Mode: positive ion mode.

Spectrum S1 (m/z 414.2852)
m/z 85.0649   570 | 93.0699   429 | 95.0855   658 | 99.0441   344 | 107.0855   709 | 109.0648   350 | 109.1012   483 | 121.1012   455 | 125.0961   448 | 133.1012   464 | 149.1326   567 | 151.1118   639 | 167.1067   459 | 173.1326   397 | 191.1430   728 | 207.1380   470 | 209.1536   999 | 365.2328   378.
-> Composition C22H40NO6+; not identified further. It comes off at 9.9 min.
Peak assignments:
  365.2328 = C21H33O5+ (CH7NO lost)
  209.1536 = C13H21O2+
  207.1380 = C13H19O2+
  191.1430 = C13H19O+
  173.1326 = C13H17+
  149.1326 = C11H17+
  109.1012 = C8H13+
  109.0648 = C7H9O+
  107.0855 = C8H11+
  99.0441 = C5H7O2+
  95.0855 = C7H11+
  93.0699 = C7H9+
  85.0649 = C5H9O+

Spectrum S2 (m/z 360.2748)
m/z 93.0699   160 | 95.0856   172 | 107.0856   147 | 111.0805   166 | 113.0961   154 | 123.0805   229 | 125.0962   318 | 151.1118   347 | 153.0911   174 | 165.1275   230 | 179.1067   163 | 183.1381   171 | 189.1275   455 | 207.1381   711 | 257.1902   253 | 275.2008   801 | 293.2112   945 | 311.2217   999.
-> Ion C19H38NO5+, likely [M+NH4]+ of C19H34O5; structure open. It comes off at 9.4 min.
Peak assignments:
  311.2217 = C18H31O4+ (CH7NO lost)
  293.2112 = C18H29O3+ (CH9NO2 lost)
  275.2008 = C18H27O2+ (CH11NO3 lost)
  257.1902 = C18H25O+
  189.1275 = C13H17O+
  183.1381 = C11H19O2+
  179.1067 = C11H15O2+
  165.1275 = C11H17O+
  113.0961 = C7H13O+
  111.0805 = C7H11O+
  107.0856 = C8H11+
  95.0856 = C7H11+
  93.0699 = C7H9+

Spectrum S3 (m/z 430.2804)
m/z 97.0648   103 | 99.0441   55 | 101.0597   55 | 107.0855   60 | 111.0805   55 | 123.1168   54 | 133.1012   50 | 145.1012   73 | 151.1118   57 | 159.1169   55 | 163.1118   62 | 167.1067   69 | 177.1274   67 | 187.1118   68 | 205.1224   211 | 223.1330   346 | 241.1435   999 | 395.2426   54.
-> Ion C22H40NO7+, likely [M+NH4]+ of C22H36O7; structure open. It comes off at 9.4 min.
Peak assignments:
  395.2426 = C22H35O6+ (H2O + NH3 lost)
  241.1435 = C13H21O4+
  223.1330 = C13H19O3+
  205.1224 = C13H17O2+
  187.1118 = C13H15O+
  177.1274 = C12H17O+
  163.1118 = C11H15O+
  123.1168 = C9H15+
  111.0805 = C7H11O+
  107.0855 = C8H11+
  101.0597 = C5H9O2+
  99.0441 = C5H7O2+
  97.0648 = C6H9O+

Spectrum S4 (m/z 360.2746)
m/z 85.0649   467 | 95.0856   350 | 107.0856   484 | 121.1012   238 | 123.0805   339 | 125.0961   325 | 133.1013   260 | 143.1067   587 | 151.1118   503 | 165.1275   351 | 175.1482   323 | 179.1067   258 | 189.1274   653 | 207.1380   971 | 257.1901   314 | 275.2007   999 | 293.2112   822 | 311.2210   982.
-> Ion C19H38NO5+, likely [M+NH4]+ of C19H34O5; structure open. It comes off at 9.9 min.
Peak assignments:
  311.2210 = C18H31O4+ (CH7NO lost)
  293.2112 = C18H29O3+ (CH9NO2 lost)
  275.2007 = C18H27O2+ (CH11NO3 lost)
  257.1901 = C18H25O+
  189.1274 = C13H17O+
  179.1067 = C11H15O2+
  175.1482 = C13H19+
  165.1275 = C11H17O+
  143.1067 = C8H15O2+
  107.0856 = C8H11+
  95.0856 = C7H11+
  85.0649 = C5H9O+

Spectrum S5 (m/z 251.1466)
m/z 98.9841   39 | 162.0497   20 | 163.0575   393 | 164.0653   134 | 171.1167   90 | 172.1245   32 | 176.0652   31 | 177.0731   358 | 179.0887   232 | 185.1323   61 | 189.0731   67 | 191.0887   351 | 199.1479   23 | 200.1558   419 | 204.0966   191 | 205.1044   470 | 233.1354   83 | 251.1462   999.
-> Ion formula probably C15H23OS+. It comes off at 9.4 min.
Peak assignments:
  251.1462 = precursor
  233.1354 = C15H21S+ (H2O lost)
  205.1044 = C13H17S+ (C2H6O lost)
  204.0966 = C13H16S+•
  200.1558 = C15H20+•
  199.1479 = C15H19+ (H4OS lost)
  191.0887 = C12H15S+ (C3H8O lost)
  189.0731 = C12H13S+ (C3H10O lost)
  185.1323 = C14H17+ (CH6OS lost)
  179.0887 = C11H15S+ (C4H8O lost)
  177.0731 = C11H13S+ (C4H10O lost)
  171.1167 = C13H15+ (C2H8OS lost)
  164.0653 = C10H12S+•
  163.0575 = C10H11S+ (C5H12O lost)

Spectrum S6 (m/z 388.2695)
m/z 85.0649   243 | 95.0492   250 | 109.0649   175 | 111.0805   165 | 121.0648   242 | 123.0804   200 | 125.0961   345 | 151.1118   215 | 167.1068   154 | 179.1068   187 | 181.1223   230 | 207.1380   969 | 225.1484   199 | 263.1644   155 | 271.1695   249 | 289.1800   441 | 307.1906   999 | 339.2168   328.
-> Ion C20H38NO6+, likely [M+NH4]+ of C20H34O6; structure open. It comes off at 9.6 min.
Peak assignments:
  339.2168 = C19H31O5+ (CH7NO lost)
  307.1906 = C18H27O4+ (C2H11NO2 lost)
  289.1800 = C18H25O3+ (C2H13NO3 lost)
  271.1695 = C18H23O2+
  225.1484 = C13H21O3+
  207.1380 = C13H19O2+
  181.1223 = C11H17O2+
  179.1068 = C11H15O2+
  111.0805 = C7H11O+
  109.0649 = C7H9O+
  95.0492 = C6H7O+
  85.0649 = C5H9O+

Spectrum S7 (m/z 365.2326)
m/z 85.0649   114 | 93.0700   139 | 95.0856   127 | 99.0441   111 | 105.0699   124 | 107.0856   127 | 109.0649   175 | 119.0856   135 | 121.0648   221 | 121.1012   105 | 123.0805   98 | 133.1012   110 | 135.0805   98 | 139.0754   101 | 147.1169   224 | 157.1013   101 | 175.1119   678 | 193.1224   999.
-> Ion C21H33O5+, likely [M+H]+ of C21H32O5; structure open. It comes off at 9.4 min.
Peak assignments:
  193.1224 = C12H17O2+
  175.1119 = C12H15O+
  157.1013 = C12H13+
  139.0754 = C8H11O2+
  119.0856 = C9H11+
  109.0649 = C7H9O+
  107.0856 = C8H11+
  105.0699 = C8H9+
  99.0441 = C5H7O2+
  95.0856 = C7H11+
  93.0700 = C7H9+
  85.0649 = C5H9O+
Chance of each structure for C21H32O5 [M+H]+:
  Pteridic acid A, CCC1C=CC2(OC1C)OC(C(C)C=CC=CC(=O)O)C(C)C(O)C2C (0.10)
  CC1CC2CC3(C)OC3C3(C)OOC(C)(C)C3=CCC3(C)CCC1(O2)O3 (0.04)
  other (0.86)

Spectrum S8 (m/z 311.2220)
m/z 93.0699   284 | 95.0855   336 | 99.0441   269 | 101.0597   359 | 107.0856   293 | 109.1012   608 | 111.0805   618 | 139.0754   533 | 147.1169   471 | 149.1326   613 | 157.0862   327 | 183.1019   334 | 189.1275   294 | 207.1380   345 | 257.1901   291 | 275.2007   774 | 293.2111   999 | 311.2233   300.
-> Composition C18H31O4+; not identified further. It comes off at 9.7 min.
Peak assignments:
  311.2233 = precursor
  293.2111 = C18H29O3+ (H2O lost)
  275.2007 = C18H27O2+ (2 H2O lost)
  257.1901 = C18H25O+ (3 H2O lost)
  207.1380 = C13H19O2+
  183.1019 = C10H15O3+
  157.0862 = C8H13O3+
  149.1326 = C11H17+
  139.0754 = C8H11O2+
  111.0805 = C7H11O+
  109.1012 = C8H13+
  107.0856 = C8H11+
  101.0597 = C5H9O2+
  99.0441 = C5H7O2+
  95.0855 = C7H11+
  93.0699 = C7H9+

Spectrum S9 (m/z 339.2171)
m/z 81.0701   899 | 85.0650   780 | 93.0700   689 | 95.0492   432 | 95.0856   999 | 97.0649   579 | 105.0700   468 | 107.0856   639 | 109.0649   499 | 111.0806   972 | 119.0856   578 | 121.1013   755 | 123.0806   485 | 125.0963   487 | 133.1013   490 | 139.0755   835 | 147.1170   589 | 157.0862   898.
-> Composition C19H31O5+; not identified further. It comes off at 9.5 min.
Peak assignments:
  157.0862 = C8H13O3+
  139.0755 = C8H11O2+
  119.0856 = C9H11+
  111.0806 = C7H11O+
  109.0649 = C7H9O+
  107.0856 = C8H11+
  105.0700 = C8H9+
  97.0649 = C6H9O+
  95.0856 = C7H11+
  95.0492 = C6H7O+
  93.0700 = C7H9+
  85.0650 = C5H9O+
  81.0701 = C6H9+

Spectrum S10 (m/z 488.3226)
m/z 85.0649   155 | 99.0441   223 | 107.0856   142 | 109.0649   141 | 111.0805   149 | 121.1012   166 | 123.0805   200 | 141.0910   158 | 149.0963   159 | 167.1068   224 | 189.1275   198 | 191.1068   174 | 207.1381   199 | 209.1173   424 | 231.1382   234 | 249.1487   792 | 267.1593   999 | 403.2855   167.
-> Ion C25H46NO8+, likely [M+NH4]+ of C25H42O8; structure open. It comes off at 9.5 min.
Peak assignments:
  267.1593 = C15H23O4+
  249.1487 = C15H21O3+
  231.1382 = C15H19O2+
  209.1173 = C12H17O3+
  207.1381 = C13H19O2+
  191.1068 = C12H15O2+
  189.1275 = C13H17O+
  141.0910 = C8H13O2+
  111.0805 = C7H11O+
  109.0649 = C7H9O+
  107.0856 = C8H11+
  99.0441 = C5H7O2+
  85.0649 = C5H9O+

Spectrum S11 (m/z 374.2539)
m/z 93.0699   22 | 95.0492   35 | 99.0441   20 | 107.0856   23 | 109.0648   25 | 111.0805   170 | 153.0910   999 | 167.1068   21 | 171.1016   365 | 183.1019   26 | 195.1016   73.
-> Ion C19H36NO6+, likely [M+NH4]+ of C19H32O6; structure open. It comes off at 9.9 min.
Peak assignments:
  195.1016 = C11H15O3+
  171.1016 = C9H15O3+
  111.0805 = C7H11O+

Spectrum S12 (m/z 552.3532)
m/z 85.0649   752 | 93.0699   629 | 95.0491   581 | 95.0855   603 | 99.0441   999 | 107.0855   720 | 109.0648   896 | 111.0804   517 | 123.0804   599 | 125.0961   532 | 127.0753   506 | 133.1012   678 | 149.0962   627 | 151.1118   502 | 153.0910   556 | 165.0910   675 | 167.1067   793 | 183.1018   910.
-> Ion C30H50NO8+, likely [M+NH4]+ of C30H46O8; structure open. It comes off at 9.9 min.
Peak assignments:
  183.1018 = C10H15O3+
  111.0804 = C7H11O+
  109.0648 = C7H9O+
  107.0855 = C8H11+
  99.0441 = C5H7O2+
  95.0855 = C7H11+
  95.0491 = C6H7O+
  93.0699 = C7H9+
  85.0649 = C5H9O+

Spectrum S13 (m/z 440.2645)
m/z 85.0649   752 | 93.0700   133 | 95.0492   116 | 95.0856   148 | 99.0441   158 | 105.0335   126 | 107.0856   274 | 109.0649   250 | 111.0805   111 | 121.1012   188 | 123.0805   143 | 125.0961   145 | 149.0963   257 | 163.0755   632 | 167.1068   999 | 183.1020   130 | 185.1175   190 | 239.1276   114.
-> Composition C23H38NO7+; not identified further. It comes off at 9.4 min.
Peak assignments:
  239.1276 = C13H19O4+
  185.1175 = C10H17O3+
  183.1020 = C10H15O3+
  163.0755 = C10H11O2+
  111.0805 = C7H11O+
  109.0649 = C7H9O+
  107.0856 = C8H11+
  105.0335 = C7H5O+
  99.0441 = C5H7O2+
  95.0856 = C7H11+
  95.0492 = C6H7O+
  93.0700 = C7H9+
  85.0649 = C5H9O+

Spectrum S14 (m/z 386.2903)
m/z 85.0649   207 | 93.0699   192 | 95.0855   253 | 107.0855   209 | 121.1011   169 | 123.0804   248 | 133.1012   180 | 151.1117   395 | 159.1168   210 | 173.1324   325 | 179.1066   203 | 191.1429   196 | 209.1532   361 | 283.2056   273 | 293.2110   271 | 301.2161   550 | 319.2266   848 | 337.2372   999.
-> Composition C21H40NO5+; not identified further. It comes off at 9.9 min.
Peak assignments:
  337.2372 = C20H33O4+ (CH7NO lost)
  319.2266 = C20H31O3+ (CH9NO2 lost)
  301.2161 = C20H29O2+ (CH11NO3 lost)
  293.2110 = C18H29O3+ (C3H11NO2 lost)
  283.2056 = C20H27O+
  209.1532 = C13H21O2+
  191.1429 = C13H19O+
  179.1066 = C11H15O2+
  173.1324 = C13H17+
  107.0855 = C8H11+
  95.0855 = C7H11+
  93.0699 = C7H9+
  85.0649 = C5H9O+

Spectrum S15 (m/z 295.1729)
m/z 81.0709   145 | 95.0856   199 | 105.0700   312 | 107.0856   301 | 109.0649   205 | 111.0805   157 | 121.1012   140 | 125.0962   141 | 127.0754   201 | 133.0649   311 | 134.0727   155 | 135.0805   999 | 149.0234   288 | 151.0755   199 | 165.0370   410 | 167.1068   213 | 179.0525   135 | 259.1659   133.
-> Composition C17H27O2S+; not identified further. It comes off at 9.4 min.
Peak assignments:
  179.0525 = C10H11OS+
  165.0370 = C9H9OS+
  151.0755 = C9H11O2+
  134.0727 = C9H10O+•
  133.0649 = C9H9O+
  111.0805 = C7H11O+
  109.0649 = C7H9O+
  107.0856 = C8H11+
  105.0700 = C8H9+
  95.0856 = C7H11+

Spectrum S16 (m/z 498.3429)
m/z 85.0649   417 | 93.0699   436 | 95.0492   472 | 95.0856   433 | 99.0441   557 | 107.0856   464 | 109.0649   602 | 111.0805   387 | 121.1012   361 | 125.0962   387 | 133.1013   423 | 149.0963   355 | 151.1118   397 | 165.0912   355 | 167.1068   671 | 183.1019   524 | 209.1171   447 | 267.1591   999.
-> Composition C27H48NO7+; not identified further. It comes off at 9.9 min.
Peak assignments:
  267.1591 = C15H23O4+
  209.1171 = C12H17O3+
  183.1019 = C10H15O3+
  111.0805 = C7H11O+
  109.0649 = C7H9O+
  107.0856 = C8H11+
  99.0441 = C5H7O2+
  95.0856 = C7H11+
  95.0492 = C6H7O+
  93.0699 = C7H9+
  85.0649 = C5H9O+

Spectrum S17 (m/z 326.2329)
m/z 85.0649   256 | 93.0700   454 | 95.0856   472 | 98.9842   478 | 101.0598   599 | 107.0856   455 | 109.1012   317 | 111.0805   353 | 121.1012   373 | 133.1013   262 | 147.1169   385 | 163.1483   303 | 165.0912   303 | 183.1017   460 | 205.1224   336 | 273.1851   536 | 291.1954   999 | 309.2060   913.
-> Ion C18H32NO4+, likely [M+NH4]+ of C18H28O4; structure open. It comes off at 9.5 min.
Peak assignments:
  309.2060 = C18H29O4+ (NH3 lost)
  291.1954 = C18H27O3+ (H2O + NH3 lost)
  273.1851 = C18H25O2+ (2 H2O + NH3 lost)
  183.1017 = C10H15O3+
  163.1483 = C12H19+
  111.0805 = C7H11O+
  109.1012 = C8H13+
  107.0856 = C8H11+
  101.0598 = C5H9O2+
  95.0856 = C7H11+
  93.0700 = C7H9+
  85.0649 = C5H9O+

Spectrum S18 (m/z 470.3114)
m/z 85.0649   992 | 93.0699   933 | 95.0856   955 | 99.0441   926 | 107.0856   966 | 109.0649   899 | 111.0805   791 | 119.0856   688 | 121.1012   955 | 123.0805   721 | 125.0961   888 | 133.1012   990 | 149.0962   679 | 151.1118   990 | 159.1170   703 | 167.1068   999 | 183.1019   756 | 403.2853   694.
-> Composition C25H44NO7+; not identified further. It comes off at 10.0 min.
Peak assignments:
  183.1019 = C10H15O3+
  119.0856 = C9H11+
  111.0805 = C7H11O+
  109.0649 = C7H9O+
  107.0856 = C8H11+
  99.0441 = C5H7O2+
  95.0856 = C7H11+
  93.0699 = C7H9+
  85.0649 = C5H9O+

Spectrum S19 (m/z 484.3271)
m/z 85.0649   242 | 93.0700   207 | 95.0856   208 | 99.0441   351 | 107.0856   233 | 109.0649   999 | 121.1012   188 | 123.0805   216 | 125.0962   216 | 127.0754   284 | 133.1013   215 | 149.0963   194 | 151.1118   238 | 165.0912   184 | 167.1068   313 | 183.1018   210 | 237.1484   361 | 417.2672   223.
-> Ion C26H46NO7+, likely [M+NH4]+ of C26H42O7; structure open. It comes off at 9.6 min.
Peak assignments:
  237.1484 = C14H21O3+
  183.1018 = C10H15O3+
  109.0649 = C7H9O+
  107.0856 = C8H11+
  99.0441 = C5H7O2+
  95.0856 = C7H11+
  93.0700 = C7H9+
  85.0649 = C5H9O+

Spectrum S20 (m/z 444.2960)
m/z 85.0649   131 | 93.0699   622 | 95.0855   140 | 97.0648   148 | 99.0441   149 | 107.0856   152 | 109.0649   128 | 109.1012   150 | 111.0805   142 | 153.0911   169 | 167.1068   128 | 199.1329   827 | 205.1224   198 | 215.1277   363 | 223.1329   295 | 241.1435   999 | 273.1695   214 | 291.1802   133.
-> Ion C23H42NO7+, likely [M+NH4]+ of C23H38O7; structure open. It comes off at 9.8 min.
Peak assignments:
  291.1802 = C14H27O6+
  273.1695 = C14H25O5+
  241.1435 = C13H21O4+
  223.1329 = C13H19O3+
  215.1277 = C11H19O4+
  205.1224 = C13H17O2+
  199.1329 = C11H19O3+
  111.0805 = C7H11O+
  109.1012 = C8H13+
  109.0649 = C7H9O+
  107.0856 = C8H11+
  99.0441 = C5H7O2+
  97.0648 = C6H9O+
  95.0855 = C7H11+
  93.0699 = C7H9+
  85.0649 = C5H9O+

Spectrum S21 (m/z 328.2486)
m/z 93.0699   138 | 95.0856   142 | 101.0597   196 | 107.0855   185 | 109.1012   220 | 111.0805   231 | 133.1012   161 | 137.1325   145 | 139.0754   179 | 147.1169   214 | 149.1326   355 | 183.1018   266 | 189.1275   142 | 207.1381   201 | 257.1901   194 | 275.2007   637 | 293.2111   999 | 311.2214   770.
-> Composition C18H34NO4+; not identified further. It comes off at 9.7 min.
Peak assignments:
  311.2214 = C18H31O4+ (NH3 lost)
  293.2111 = C18H29O3+ (H2O + NH3 lost)
  275.2007 = C18H27O2+ (2 H2O + NH3 lost)
  257.1901 = C18H25O+ (H9NO3 lost)
  183.1018 = C10H15O3+
  149.1326 = C11H17+
  139.0754 = C8H11O2+
  137.1325 = C10H17+
  111.0805 = C7H11O+
  109.1012 = C8H13+
  107.0855 = C8H11+
  101.0597 = C5H9O2+
  95.0856 = C7H11+
  93.0699 = C7H9+

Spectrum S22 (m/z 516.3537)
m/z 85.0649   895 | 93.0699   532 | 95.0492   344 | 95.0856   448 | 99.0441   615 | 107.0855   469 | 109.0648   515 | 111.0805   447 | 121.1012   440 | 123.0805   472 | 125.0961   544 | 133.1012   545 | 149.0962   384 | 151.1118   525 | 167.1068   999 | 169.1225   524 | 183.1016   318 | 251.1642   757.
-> Ion C27H50NO8+, likely [M+NH4]+ of C27H46O8; structure open. It comes off at 9.9 min.
Peak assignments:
  251.1642 = C15H23O3+
  183.1016 = C10H15O3+
  169.1225 = C10H17O2+
  111.0805 = C7H11O+
  109.0648 = C7H9O+
  107.0855 = C8H11+
  99.0441 = C5H7O2+
  95.0856 = C7H11+
  95.0492 = C6H7O+
  93.0699 = C7H9+
  85.0649 = C5H9O+

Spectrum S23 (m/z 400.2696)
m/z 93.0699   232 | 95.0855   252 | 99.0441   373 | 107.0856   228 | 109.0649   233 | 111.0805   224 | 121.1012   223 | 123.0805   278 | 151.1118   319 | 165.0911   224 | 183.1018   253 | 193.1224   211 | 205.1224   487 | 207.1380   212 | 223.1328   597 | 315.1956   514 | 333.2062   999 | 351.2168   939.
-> Composition C21H38NO6+; not identified further. It comes off at 9.7 min.
Peak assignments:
  351.2168 = C20H31O5+ (CH7NO lost)
  333.2062 = C20H29O4+ (CH9NO2 lost)
  315.1956 = C20H27O3+ (CH11NO3 lost)
  223.1328 = C13H19O3+
  207.1380 = C13H19O2+
  205.1224 = C13H17O2+
  193.1224 = C12H17O2+
  183.1018 = C10H15O3+
  111.0805 = C7H11O+
  109.0649 = C7H9O+
  107.0856 = C8H11+
  99.0441 = C5H7O2+
  95.0855 = C7H11+
  93.0699 = C7H9+

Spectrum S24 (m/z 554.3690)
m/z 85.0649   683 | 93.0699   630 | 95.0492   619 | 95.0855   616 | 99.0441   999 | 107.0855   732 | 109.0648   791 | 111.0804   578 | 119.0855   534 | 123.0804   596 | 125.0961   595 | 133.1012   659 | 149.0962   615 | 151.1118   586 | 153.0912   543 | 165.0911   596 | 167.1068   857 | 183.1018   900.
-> Ion C30H52NO8+, likely [M+NH4]+ of C30H48O8; structure open. It comes off at 9.9 min.
Peak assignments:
  183.1018 = C10H15O3+
  119.0855 = C9H11+
  111.0804 = C7H11O+
  109.0648 = C7H9O+
  107.0855 = C8H11+
  99.0441 = C5H7O2+
  95.0855 = C7H11+
  95.0492 = C6H7O+
  93.0699 = C7H9+
  85.0649 = C5H9O+

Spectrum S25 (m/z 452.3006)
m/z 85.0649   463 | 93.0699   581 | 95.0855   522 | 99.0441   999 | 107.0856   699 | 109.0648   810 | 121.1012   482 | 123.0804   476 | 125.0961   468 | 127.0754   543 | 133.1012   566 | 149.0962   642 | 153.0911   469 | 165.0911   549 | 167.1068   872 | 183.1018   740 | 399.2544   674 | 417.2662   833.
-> Ion C25H42NO6+, likely [M+NH4]+ of C25H38O6; structure open. It comes off at 9.8 min.
Peak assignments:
  399.2544 = C25H35O4+ (2 H2O + NH3 lost)
  183.1018 = C10H15O3+
  109.0648 = C7H9O+
  107.0856 = C8H11+
  99.0441 = C5H7O2+
  95.0855 = C7H11+
  93.0699 = C7H9+
  85.0649 = C5H9O+

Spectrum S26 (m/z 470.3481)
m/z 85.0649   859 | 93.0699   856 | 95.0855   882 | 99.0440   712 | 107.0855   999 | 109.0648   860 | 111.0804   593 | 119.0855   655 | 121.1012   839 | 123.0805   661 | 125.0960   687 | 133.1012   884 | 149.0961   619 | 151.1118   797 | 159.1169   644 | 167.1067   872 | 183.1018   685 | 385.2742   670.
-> Composition C26H48NO6+; not identified further. It comes off at 9.9 min.
Peak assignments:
  385.2742 = C25H37O3+ (CH11NO3 lost)
  183.1018 = C10H15O3+
  119.0855 = C9H11+
  111.0804 = C7H11O+
  109.0648 = C7H9O+
  107.0855 = C8H11+
  99.0440 = C5H7O2+
  95.0855 = C7H11+
  93.0699 = C7H9+
  85.0649 = C5H9O+

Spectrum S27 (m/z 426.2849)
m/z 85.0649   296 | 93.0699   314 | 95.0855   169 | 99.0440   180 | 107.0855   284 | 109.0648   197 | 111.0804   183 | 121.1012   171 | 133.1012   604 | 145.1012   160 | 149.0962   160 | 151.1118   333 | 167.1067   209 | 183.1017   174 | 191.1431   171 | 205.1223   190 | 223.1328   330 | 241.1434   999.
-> Ion C23H40NO6+, likely [M+NH4]+ of C23H36O6; structure open. It comes off at 9.9 min.
Peak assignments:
  241.1434 = C13H21O4+
  223.1328 = C13H19O3+
  205.1223 = C13H17O2+
  191.1431 = C13H19O+
  183.1017 = C10H15O3+
  111.0804 = C7H11O+
  109.0648 = C7H9O+
  107.0855 = C8H11+
  99.0440 = C5H7O2+
  95.0855 = C7H11+
  93.0699 = C7H9+
  85.0649 = C5H9O+

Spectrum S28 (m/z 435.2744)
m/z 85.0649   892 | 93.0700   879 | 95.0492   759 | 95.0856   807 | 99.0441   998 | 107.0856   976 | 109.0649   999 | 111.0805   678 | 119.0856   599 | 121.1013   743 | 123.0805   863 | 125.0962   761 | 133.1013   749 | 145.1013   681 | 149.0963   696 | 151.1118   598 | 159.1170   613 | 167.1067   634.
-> Composition C25H39O6+; not identified further. It comes off at 9.8 min.
Peak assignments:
  119.0856 = C9H11+
  111.0805 = C7H11O+
  109.0649 = C7H9O+
  107.0856 = C8H11+
  99.0441 = C5H7O2+
  95.0856 = C7H11+
  95.0492 = C6H7O+
  93.0700 = C7H9+
  85.0649 = C5H9O+

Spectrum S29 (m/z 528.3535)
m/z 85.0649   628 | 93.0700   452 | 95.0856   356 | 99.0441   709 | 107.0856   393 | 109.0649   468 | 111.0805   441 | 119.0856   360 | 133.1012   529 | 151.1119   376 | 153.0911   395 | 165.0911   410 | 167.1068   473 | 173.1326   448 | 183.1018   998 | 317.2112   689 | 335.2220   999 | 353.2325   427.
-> Ion C28H50NO8+, likely [M+NH4]+ of C28H46O8; structure open. It comes off at 9.7 min.
Peak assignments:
  353.2325 = C20H33O5+
  335.2220 = C20H31O4+
  183.1018 = C10H15O3+
  173.1326 = C13H17+
  119.0856 = C9H11+
  111.0805 = C7H11O+
  109.0649 = C7H9O+
  107.0856 = C8H11+
  99.0441 = C5H7O2+
  95.0856 = C7H11+
  93.0700 = C7H9+
  85.0649 = C5H9O+

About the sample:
Source given for the study: environmental samples
MS platform: Q Exactive
Study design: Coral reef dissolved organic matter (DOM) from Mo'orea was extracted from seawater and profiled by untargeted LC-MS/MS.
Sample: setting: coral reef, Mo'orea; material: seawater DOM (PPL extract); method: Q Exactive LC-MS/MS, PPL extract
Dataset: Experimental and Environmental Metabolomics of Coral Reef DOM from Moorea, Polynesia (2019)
